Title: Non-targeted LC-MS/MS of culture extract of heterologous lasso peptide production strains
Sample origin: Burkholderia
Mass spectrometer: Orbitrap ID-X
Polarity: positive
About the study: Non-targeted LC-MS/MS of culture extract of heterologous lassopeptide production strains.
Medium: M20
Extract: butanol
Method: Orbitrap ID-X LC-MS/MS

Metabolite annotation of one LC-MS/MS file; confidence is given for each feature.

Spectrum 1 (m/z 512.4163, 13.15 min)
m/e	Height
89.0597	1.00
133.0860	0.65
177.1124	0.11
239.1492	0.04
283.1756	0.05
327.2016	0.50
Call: C26H58NO8+; most likely C26H54O8 as [M+NH4]+. No structure assigned. Likely class: Organooxygen compounds.
Structure candidates for C26H54O8 [M+NH4]+, most likely first: Dodecylheptaglycol, CCCCCCCCCCCCOCCOCCOCCOCCOCCOCCOCCO 30% | CCCCCCCCCCC(C)OCCOCCOCCOCCOCCOCCOCCO (in silico) 5% | not listed 65%
Peak formulas, by exact mass: 89.0597 C4H9O2+ | 133.0860 C6H13O3+ | 177.1124 C8H17O4+ | 239.1492 C10H23O6+ | 283.1756 C12H27O7+ | 327.2016 C14H31O8+

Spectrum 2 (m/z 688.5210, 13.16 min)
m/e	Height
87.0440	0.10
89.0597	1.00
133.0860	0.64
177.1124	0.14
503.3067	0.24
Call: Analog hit: Polidocanol | CCCCCCCCCCCCOCCOCCOCCOCCOCCOCCOCCOCCOCCO | [M+NH4]+ | delta +88.0524 | +C4H8O2. (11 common, 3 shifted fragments) That gives C34H70O12 ([M+NH4]+). Treat the relationship as a lead only.
Peak formulas, by exact mass: 87.0440 C4H7O2+ | 89.0597 C4H9O2+ | 133.0860 C6H13O3+ | 177.1124 C8H17O4+ | 503.3067 C22H47O12+

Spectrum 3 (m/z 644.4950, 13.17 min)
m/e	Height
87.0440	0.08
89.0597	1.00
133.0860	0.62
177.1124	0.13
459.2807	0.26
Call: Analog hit: Polidocanol | CCCCCCCCCCCCOCCOCCOCCOCCOCCOCCOCCOCCOCCO | [M+NH4]+ | delta +44.0262 | +C2H4O. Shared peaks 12, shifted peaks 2. Ion C32H70NO11+, neutral C32H66O11. The formula is firmer than the structure.
Peak formulas, by exact mass: 87.0440 C4H7O2+ | 89.0597 C4H9O2+ | 133.0860 C6H13O3+ | 177.1124 C8H17O4+ | 459.2807 C20H43O11+

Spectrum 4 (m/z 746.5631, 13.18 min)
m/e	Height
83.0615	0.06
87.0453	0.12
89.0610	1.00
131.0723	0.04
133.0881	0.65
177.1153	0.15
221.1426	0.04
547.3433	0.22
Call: Unassigned.

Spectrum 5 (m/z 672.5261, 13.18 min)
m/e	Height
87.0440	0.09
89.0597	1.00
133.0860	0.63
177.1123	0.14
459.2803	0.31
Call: C34H74NO11+; most likely C34H70O11 as [M+NH4]+. No structure assigned. Likely class: Organooxygen compounds.
Structure candidates for C34H70O11 [M+NH4]+, most likely first: CCCCCCCCCCCCCCOCCOCCOCCOCCOCCOCCOCCOCCOCCOCCO 28% | CCCCCCCCCCCCC(C)OCCOCCOCCOCCOCCOCCOCCOCCOCCOCCO (in silico) 5% | not listed 67%
Peak formulas, by exact mass: 87.0440 C4H7O2+ | 89.0597 C4H9O2+ | 133.0860 C6H13O3+ | 177.1123 C8H17O4+ | 459.2803 C20H43O11+

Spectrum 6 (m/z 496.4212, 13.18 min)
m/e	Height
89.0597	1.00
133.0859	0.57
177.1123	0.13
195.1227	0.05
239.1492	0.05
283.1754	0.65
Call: C26H58NO7+; most likely C26H54O7 as [M+NH4]+. No structure assigned.
Structure candidates for C26H54O7 [M+NH4]+, most likely first: 3,6,9,12,15,18-Hexaoxadotriacontan-1-ol, CCCCCCCCCCCCCCOCCOCCOCCOCCOCCOCCO 30% | CCCCCCCCCCCCC(C)OCCOCCOCCOCCOCCOCCO (in silico) 7% | not listed 63%
Peak formulas, by exact mass: 195.1227 C8H19O5+ | 239.1492 C10H23O6+ | 283.1754 C12H27O7+

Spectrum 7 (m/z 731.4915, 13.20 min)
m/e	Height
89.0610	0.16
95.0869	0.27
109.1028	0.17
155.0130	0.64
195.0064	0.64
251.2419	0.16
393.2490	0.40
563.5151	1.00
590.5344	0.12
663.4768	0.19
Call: No annotation.

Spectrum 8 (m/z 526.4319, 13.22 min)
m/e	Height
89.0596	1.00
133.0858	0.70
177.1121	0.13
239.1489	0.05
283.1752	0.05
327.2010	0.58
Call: C27H60NO8+; most likely C27H56O8 as [M+NH4]+. No structure assigned. Likely class: Organooxygen compounds.
Structure candidates for C27H56O8 [M+NH4]+, most likely first: CCCCCCCCCCCCCOCCOCCOCCOCCOCCOCCOCCO 19% | CCCCCCCCCCCC(C)OCCOCCOCCOCCOCCOCCOCCO (in silico) 10% | not listed 71%
Peak formulas, by exact mass: 239.1489 C10H23O6+ | 283.1752 C12H27O7+ | 327.2010 C14H31O8+

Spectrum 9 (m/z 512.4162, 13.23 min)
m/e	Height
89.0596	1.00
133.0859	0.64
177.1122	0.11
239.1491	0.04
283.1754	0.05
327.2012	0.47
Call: C26H58NO8+; most likely C26H54O8 as [M+NH4]+. No structure assigned.
Structure candidates for C26H54O8 [M+NH4]+, most likely first: Dodecylheptaglycol, CCCCCCCCCCCCOCCOCCOCCOCCOCCOCCOCCO 30% | CCCCCCCCCCC(C)OCCOCCOCCOCCOCCOCCOCCO (in silico) 5% | not listed 65%
Peak formulas, by exact mass: 89.0596 C4H9O2+ | 133.0859 C6H13O3+ | 177.1122 C8H17O4+ | 239.1491 C10H23O6+ | 283.1754 C12H27O7+ | 327.2012 C14H31O8+

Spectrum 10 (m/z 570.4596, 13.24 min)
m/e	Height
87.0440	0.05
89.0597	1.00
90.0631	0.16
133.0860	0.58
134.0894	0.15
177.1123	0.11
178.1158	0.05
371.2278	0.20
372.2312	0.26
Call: C29H64NO9+; most likely C29H60O9 as [M+NH4]+. No structure assigned. Likely class: Organooxygen compounds.
Structure candidates for C29H60O9 [M+NH4]+, most likely first: CCCCCCCCCCCC(C)OCCOCCOCCOCCOCCOCCOCCOCCO 26% | CCCCCCCCCCCCCOCCOCCOCCOCCOCCOCCOCCOCCO 14% | CCCCCCCCCCC(CC)OCCOCCOCCOCCOCCOCCOCCOCCO (in silico) 4% | CCCCCCC(CCCCCC)OCCOCCOCCOCCOCCOCCOCCOCCO (in silico) 3% | not listed 53%
Peak formulas, by exact mass: 87.0440 C4H7O2+ | 89.0597 C4H9O2+ | 133.0860 C6H13O3+ | 177.1123 C8H17O4+ | 371.2278 C16H35O9+

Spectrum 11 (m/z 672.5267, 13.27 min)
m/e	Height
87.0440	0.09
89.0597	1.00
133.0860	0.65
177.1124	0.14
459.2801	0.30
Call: C34H74NO11+; most likely C34H70O11 as [M+NH4]+. No structure assigned. Likely class: Organooxygen compounds.
Structure candidates for C34H70O11 [M+NH4]+, most likely first: CCCCCCCCCCCCCCOCCOCCOCCOCCOCCOCCOCCOCCOCCOCCO 28% | CCCCCCCCCCCCC(C)OCCOCCOCCOCCOCCOCCOCCOCCOCCOCCO (in silico) 5% | not listed 67%
Peak formulas, by exact mass: 87.0440 C4H7O2+ | 89.0597 C4H9O2+ | 133.0860 C6H13O3+ | 177.1124 C8H17O4+ | 459.2801 C20H43O11+

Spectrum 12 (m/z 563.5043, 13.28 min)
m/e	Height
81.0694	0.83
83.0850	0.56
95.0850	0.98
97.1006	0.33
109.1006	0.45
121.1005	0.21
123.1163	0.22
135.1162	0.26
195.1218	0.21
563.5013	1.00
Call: C36H67O4+; most likely C36H68O5 as [M+H-H2O]+. No structure assigned. Likely class: Glycerolipids.
Peak formulas, by exact mass: 81.0694 C6H9+ | 83.0850 C6H11+ | 95.0850 C7H11+ | 97.1006 C7H13+ | 109.1006 C8H13+ | 121.1005 C9H13+ | 123.1163 C9H15+ | 135.1162 C10H15+ | 563.5013 C36H67O4+ precursor

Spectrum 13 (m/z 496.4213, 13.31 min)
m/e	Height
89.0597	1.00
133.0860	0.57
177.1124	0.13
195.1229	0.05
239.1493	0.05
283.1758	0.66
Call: C26H58NO7+; most likely C26H54O7 as [M+NH4]+. No structure assigned. Likely class: Organooxygen compounds.
Structure candidates for C26H54O7 [M+NH4]+, most likely first: 3,6,9,12,15,18-Hexaoxadotriacontan-1-ol, CCCCCCCCCCCCCCOCCOCCOCCOCCOCCOCCO 30% | CCCCCCCCCCCCC(C)OCCOCCOCCOCCOCCOCCO (in silico) 7% | not listed 63%
Peak formulas, by exact mass: 195.1229 C8H19O5+ | 239.1493 C10H23O6+ | 283.1758 C12H27O7+

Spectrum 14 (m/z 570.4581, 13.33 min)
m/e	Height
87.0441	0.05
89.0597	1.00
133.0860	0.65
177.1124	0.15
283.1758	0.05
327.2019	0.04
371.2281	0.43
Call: C29H64NO9+; most likely C29H60O9 as [M+NH4]+. No structure assigned. Likely class: Organooxygen compounds.
Structure candidates for C29H60O9 [M+NH4]+, most likely first: CCCCCCCCCCCC(C)OCCOCCOCCOCCOCCOCCOCCOCCO 26% | CCCCCCCCCCCCCOCCOCCOCCOCCOCCOCCOCCOCCO 14% | CCCCCCCCCCC(CC)OCCOCCOCCOCCOCCOCCOCCOCCO (in silico) 4% | CCCCCCC(CCCCCC)OCCOCCOCCOCCOCCOCCOCCOCCO (in silico) 3% | not listed 53%
Peak formulas, by exact mass: 87.0441 C4H7O2+ | 89.0597 C4H9O2+ | 133.0860 C6H13O3+ | 177.1124 C8H17O4+ | 283.1758 C12H27O7+ | 327.2019 C14H31O8+ | 371.2281 C16H35O9+

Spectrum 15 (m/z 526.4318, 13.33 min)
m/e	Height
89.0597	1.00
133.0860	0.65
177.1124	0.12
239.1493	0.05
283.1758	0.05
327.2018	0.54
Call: C27H60NO8+; most likely C27H56O8 as [M+NH4]+. No structure assigned. Likely class: Organooxygen compounds.
Structure candidates for C27H56O8 [M+NH4]+, most likely first: CCCCCCCCCCCCCOCCOCCOCCOCCOCCOCCOCCO 19% | CCCCCCCCCCCC(C)OCCOCCOCCOCCOCCOCCOCCO (in silico) 10% | not listed 71%
Peak formulas, by exact mass: 239.1493 C10H23O6+ | 283.1758 C12H27O7+ | 327.2018 C14H31O8+

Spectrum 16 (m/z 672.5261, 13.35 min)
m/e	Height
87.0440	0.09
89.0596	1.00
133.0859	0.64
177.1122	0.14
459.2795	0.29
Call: C34H74NO11+; most likely C34H70O11 as [M+NH4]+. No structure assigned.
Structure candidates for C34H70O11 [M+NH4]+, most likely first: CCCCCCCCCCCCCCOCCOCCOCCOCCOCCOCCOCCOCCOCCOCCO 28% | CCCCCCCCCCCCC(C)OCCOCCOCCOCCOCCOCCOCCOCCOCCOCCO (in silico) 5% | not listed 67%
Peak formulas, by exact mass: 87.0440 C4H7O2+ | 89.0596 C4H9O2+ | 133.0859 C6H13O3+ | 177.1122 C8H17O4+ | 459.2795 C20H43O11+

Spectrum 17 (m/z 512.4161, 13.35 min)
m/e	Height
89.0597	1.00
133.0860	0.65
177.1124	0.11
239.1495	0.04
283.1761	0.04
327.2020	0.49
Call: C26H58NO8+; most likely C26H54O8 as [M+NH4]+. No structure assigned. Likely class: Organooxygen compounds.
Structure candidates for C26H54O8 [M+NH4]+, most likely first: Dodecylheptaglycol, CCCCCCCCCCCCOCCOCCOCCOCCOCCOCCOCCO 30% | CCCCCCCCCCC(C)OCCOCCOCCOCCOCCOCCOCCO (in silico) 5% | not listed 65%
Peak formulas, by exact mass: 89.0597 C4H9O2+ | 133.0860 C6H13O3+ | 177.1124 C8H17O4+ | 239.1495 C10H23O6+ | 283.1761 C12H27O7+ | 327.2020 C14H31O8+

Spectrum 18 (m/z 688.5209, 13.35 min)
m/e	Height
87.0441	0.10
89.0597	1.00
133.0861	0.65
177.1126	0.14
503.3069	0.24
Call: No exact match. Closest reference: Polidocanol, CCCCCCCCCCCCOCCOCCOCCOCCOCCOCCOCCOCCOCCO ([M+NH4]+ 600.4681), shifted by +88.0524 (+C4H8O2). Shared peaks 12, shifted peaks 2. Formula C34H70O12, [M+NH4]+. The formula is firmer than the structure.
Peak formulas, by exact mass: 87.0441 C4H7O2+ | 89.0597 C4H9O2+ | 133.0861 C6H13O3+ | 177.1126 C8H17O4+ | 503.3069 C22H47O12+

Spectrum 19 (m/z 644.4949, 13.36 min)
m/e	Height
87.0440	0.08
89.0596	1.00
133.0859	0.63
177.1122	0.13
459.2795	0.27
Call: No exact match. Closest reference: Polidocanol, CCCCCCCCCCCCOCCOCCOCCOCCOCCOCCOCCOCCOCCO ([M+NH4]+ 600.4681), shifted by +44.0262 (+C2H4O). (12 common, 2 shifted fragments) So [M+NH4]+ of C32H66O11. Treat the relationship as a lead only.
Peak formulas, by exact mass: 87.0440 C4H7O2+ | 89.0596 C4H9O2+ | 133.0859 C6H13O3+ | 177.1122 C8H17O4+ | 459.2795 C20H43O11+

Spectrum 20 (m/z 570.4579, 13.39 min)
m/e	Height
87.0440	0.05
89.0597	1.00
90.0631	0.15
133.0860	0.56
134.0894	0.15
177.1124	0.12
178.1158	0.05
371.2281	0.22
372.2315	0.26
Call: C29H64NO9+; most likely C29H60O9 as [M+NH4]+. No structure assigned.
Structure candidates for C29H60O9 [M+NH4]+, most likely first: CCCCCCCCCCCC(C)OCCOCCOCCOCCOCCOCCOCCOCCO 26% | CCCCCCCCCCCCCOCCOCCOCCOCCOCCOCCOCCOCCO 14% | CCCCCCCCCCC(CC)OCCOCCOCCOCCOCCOCCOCCOCCO (in silico) 4% | CCCCCCC(CCCCCC)OCCOCCOCCOCCOCCOCCOCCOCCO (in silico) 3% | not listed 53%
Peak formulas, by exact mass: 87.0440 C4H7O2+ | 89.0597 C4H9O2+ | 133.0860 C6H13O3+ | 177.1124 C8H17O4+ | 371.2281 C16H35O9+

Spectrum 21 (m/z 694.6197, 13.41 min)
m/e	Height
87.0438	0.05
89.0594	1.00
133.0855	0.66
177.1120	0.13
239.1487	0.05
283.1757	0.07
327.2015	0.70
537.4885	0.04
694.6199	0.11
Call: Unknown.

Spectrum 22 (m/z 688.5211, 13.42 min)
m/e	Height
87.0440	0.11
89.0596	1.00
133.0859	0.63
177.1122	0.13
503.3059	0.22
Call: Level 3: related to the [M+NH4]+ ion of Polidocanol, CCCCCCCCCCCCOCCOCCOCCOCCOCCOCCOCCOCCOCCO, with +C4H8O2 (+88.0524 Da). 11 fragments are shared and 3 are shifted. Formula C34H70O12, [M+NH4]+. The scaffold is a hypothesis.
Peak formulas, by exact mass: 87.0440 C4H7O2+ | 89.0596 C4H9O2+ | 133.0859 C6H13O3+ | 177.1122 C8H17O4+ | 503.3059 C22H47O12+

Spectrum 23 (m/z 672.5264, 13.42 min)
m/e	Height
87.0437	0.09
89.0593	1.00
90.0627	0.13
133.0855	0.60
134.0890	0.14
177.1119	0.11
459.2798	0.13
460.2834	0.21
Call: C34H74NO11+; most likely C34H70O11 as [M+NH4]+. No structure assigned. Likely class: Organooxygen compounds.
Structure candidates for C34H70O11 [M+NH4]+, most likely first: CCCCCCCCCCCCCCOCCOCCOCCOCCOCCOCCOCCOCCOCCOCCO 28% | CCCCCCCCCCCCC(C)OCCOCCOCCOCCOCCOCCOCCOCCOCCOCCO (in silico) 5% | not listed 67%
Peak formulas, by exact mass: 87.0437 C4H7O2+ | 89.0593 C4H9O2+ | 133.0855 C6H13O3+ | 177.1119 C8H17O4+ | 459.2798 C20H43O11+

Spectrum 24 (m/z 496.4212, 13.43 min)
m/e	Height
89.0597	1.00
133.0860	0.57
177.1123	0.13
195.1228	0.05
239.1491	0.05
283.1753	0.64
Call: C26H58NO7+; most likely C26H54O7 as [M+NH4]+. No structure assigned. Likely class: Organooxygen compounds.
Structure candidates for C26H54O7 [M+NH4]+, most likely first: 3,6,9,12,15,18-Hexaoxadotriacontan-1-ol, CCCCCCCCCCCCCCOCCOCCOCCOCCOCCOCCO 30% | CCCCCCCCCCCCC(C)OCCOCCOCCOCCOCCOCCO (in silico) 7% | not listed 63%
Peak formulas, by exact mass: 195.1228 C8H19O5+ | 239.1491 C10H23O6+ | 283.1753 C12H27O7+

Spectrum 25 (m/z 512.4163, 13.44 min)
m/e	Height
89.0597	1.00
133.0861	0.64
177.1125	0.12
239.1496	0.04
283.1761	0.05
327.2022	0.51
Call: C26H58NO8+; most likely C26H54O8 as [M+NH4]+. No structure assigned. Likely class: Organooxygen compounds.
Structure candidates for C26H54O8 [M+NH4]+, most likely first: Dodecylheptaglycol, CCCCCCCCCCCCOCCOCCOCCOCCOCCOCCOCCO 30% | CCCCCCCCCCC(C)OCCOCCOCCOCCOCCOCCOCCO (in silico) 5% | not listed 65%
Peak formulas, by exact mass: 89.0597 C4H9O2+ | 133.0861 C6H13O3+ | 177.1125 C8H17O4+ | 239.1496 C10H23O6+ | 283.1761 C12H27O7+ | 327.2022 C14H31O8+

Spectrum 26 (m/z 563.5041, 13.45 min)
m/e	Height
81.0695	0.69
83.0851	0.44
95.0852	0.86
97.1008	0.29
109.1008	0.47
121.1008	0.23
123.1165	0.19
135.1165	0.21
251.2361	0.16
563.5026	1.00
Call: C36H67O4+; most likely C36H68O5 as [M+H-H2O]+. No structure assigned. Likely class: Glycerolipids.
Peak formulas, by exact mass: 81.0695 C6H9+ | 83.0851 C6H11+ | 95.0852 C7H11+ | 97.1008 C7H13+ | 109.1008 C8H13+ | 121.1008 C9H13+ | 123.1165 C9H15+ | 135.1165 C10H15+ | 251.2361 C17H31O+ | 563.5026 C36H67O4+ precursor

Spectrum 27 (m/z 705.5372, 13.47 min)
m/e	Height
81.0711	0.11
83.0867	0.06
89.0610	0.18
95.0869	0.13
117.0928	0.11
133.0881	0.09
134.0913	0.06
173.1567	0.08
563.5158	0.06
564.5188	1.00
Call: Unassigned.

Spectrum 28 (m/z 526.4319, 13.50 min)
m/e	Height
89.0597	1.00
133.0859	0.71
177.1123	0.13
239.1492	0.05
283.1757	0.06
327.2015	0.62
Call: C27H60NO8+; most likely C27H56O8 as [M+NH4]+. No structure assigned.
Structure candidates for C27H56O8 [M+NH4]+, most likely first: CCCCCCCCCCCCCOCCOCCOCCOCCOCCOCCOCCO 19% | CCCCCCCCCCCC(C)OCCOCCOCCOCCOCCOCCOCCO (in silico) 10% | not listed 71%
Peak formulas, by exact mass: 239.1492 C10H23O6+ | 283.1757 C12H27O7+ | 327.2015 C14H31O8+

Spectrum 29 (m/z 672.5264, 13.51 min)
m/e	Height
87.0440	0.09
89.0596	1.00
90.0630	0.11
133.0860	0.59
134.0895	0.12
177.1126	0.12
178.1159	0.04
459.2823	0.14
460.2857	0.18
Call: C34H74NO11+; most likely C34H70O11 as [M+NH4]+. No structure assigned.
Structure candidates for C34H70O11 [M+NH4]+, most likely first: CCCCCCCCCCCCCCOCCOCCOCCOCCOCCOCCOCCOCCOCCOCCO 28% | CCCCCCCCCCCCC(C)OCCOCCOCCOCCOCCOCCOCCOCCOCCOCCO (in silico) 5% | not listed 67%
Peak formulas, by exact mass: 87.0440 C4H7O2+ | 89.0596 C4H9O2+ | 133.0860 C6H13O3+ | 177.1126 C8H17O4+ | 459.2823 C20H43O11+

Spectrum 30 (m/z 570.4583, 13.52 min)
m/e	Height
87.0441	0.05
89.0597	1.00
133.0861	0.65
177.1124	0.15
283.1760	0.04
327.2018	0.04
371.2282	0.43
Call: C29H64NO9+; most likely C29H60O9 as [M+NH4]+. No structure assigned. Likely class: Organooxygen compounds.
Structure candidates for C29H60O9 [M+NH4]+, most likely first: CCCCCCCCCCCC(C)OCCOCCOCCOCCOCCOCCOCCOCCO 26% | CCCCCCCCCCCCCOCCOCCOCCOCCOCCOCCOCCOCCO 14% | CCCCCCCCCCC(CC)OCCOCCOCCOCCOCCOCCOCCOCCO (in silico) 4% | CCCCCCC(CCCCCC)OCCOCCOCCOCCOCCOCCOCCOCCO (in silico) 3% | not listed 53%
Peak formulas, by exact mass: 87.0441 C4H7O2+ | 89.0597 C4H9O2+ | 133.0861 C6H13O3+ | 177.1124 C8H17O4+ | 283.1760 C12H27O7+ | 327.2018 C14H31O8+ | 371.2282 C16H35O9+
